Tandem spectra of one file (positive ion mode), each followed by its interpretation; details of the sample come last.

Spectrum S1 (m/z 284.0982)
Tall, above 30% of base peak: 152.0566 [C5H6N5O+]
Medium, 10-30%: 135.0303 [C5H3N4O+] 153.0418 [C7H7NO3+•]
Short, below 10%: 110.0366 151.0622 154.0415
Call: C10H14N5O5+; most likely C10H13N5O5 as [M+H]+. No structure assigned. Class: Purine nucleosides. RT 33 s.
Possible structures for C10H13N5O5 [M+H]+ (probability): 0.42 Guanosine, Nc1nc2c(ncn2C2OC(CO)C(O)C2O)c(=O)[nH]1; 0.58 other

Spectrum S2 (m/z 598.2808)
Tall, above 30% of base peak: 126.0547 [C6H8NO2+] 138.0547 [C7H8NO2+] 144.0653 [C6H10NO3+] 186.0756 [C8H12NO4+] 204.0855 [C8H14NO5+] 233.1492 [C10H21N2O4+]
Medium, 10-30%: 98.0579 132.1034 139.0555 168.0687 [C11H8N2+•] 215.1380 [C10H19N2O3+] 274.0932 [C11H16NO7+] 292.1006 [C11H18NO8+] 348.1018 [C12H18N3O9+]
Short, below 10%: 127.0595 140.0719 159.0791 172.0625 181.0971 [C9H13N2O2+] 186.0359 187.0780 187.1442 [C9H19N2O2+] 188.1480 204.0511 [C7H10NO6+] 234.1542 366.1376 [C14H24NO10+] 523.6813 576.2985
Call: C24H44N3O14+; most likely C24H43N3O14 as [M+H]+. No structure assigned. Class: Organooxygen compounds. RT 43 s.

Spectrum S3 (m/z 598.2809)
Tall, above 30% of base peak: 126.0547 [C6H8NO2+] 138.0553 [C7H8NO2+] 144.0659 [C6H10NO3+] 186.0755 [C8H12NO4+] 204.0868 [C8H14NO5+] 233.1482 [C10H21N2O4+]
Medium, 10-30%: 132.1013 [C6H14NO2+] 139.0549 [C11H7+] 168.0654 [C8H10NO3+] 187.1432 [C9H19N2O2+] 205.0894 234.1511 274.0928 [C11H16NO7+] 366.1373 [C14H24NO10+]
Short, below 10%: 84.0434 [C4H6NO+] 98.0621 127.0382 [C6H7O3+] 127.0596 151.0399 187.0793 196.0621 197.0470 206.0918 215.1388 [C10H19N2O3+] 252.1077 [C9H18NO7+] 294.1790 329.1630 558.0109
Call: C24H44N3O14+; most likely C24H43N3O14 as [M+H]+. No structure assigned. Class: Organooxygen compounds. RT 49 s.
Possible structures for C24H43N3O14 [M+H]+ (probability): 0.08 CCC(C)C(NC(=O)C(N)C(C)OC1OC(CO)C(O)C(OC2OC(CO)C(O)C(O)C2O)C1NC(C)=O)C(=O)O (in silico); 0.04 CC(=O)NC1C(OC(C)C(N)C(=O)NC(CC(C)C)C(=O)O)OC(CO)C(O)C1OC1OC(CO)C(O)C(O)C1O (in silico); 0.88 other

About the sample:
Organism: Mus musculus
MS platform: impact
Run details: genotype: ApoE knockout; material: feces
Title: ApoE-Knockout Mice Hypoxia Antibiotics
Tags: Fecal, Mouse, Hypoxia
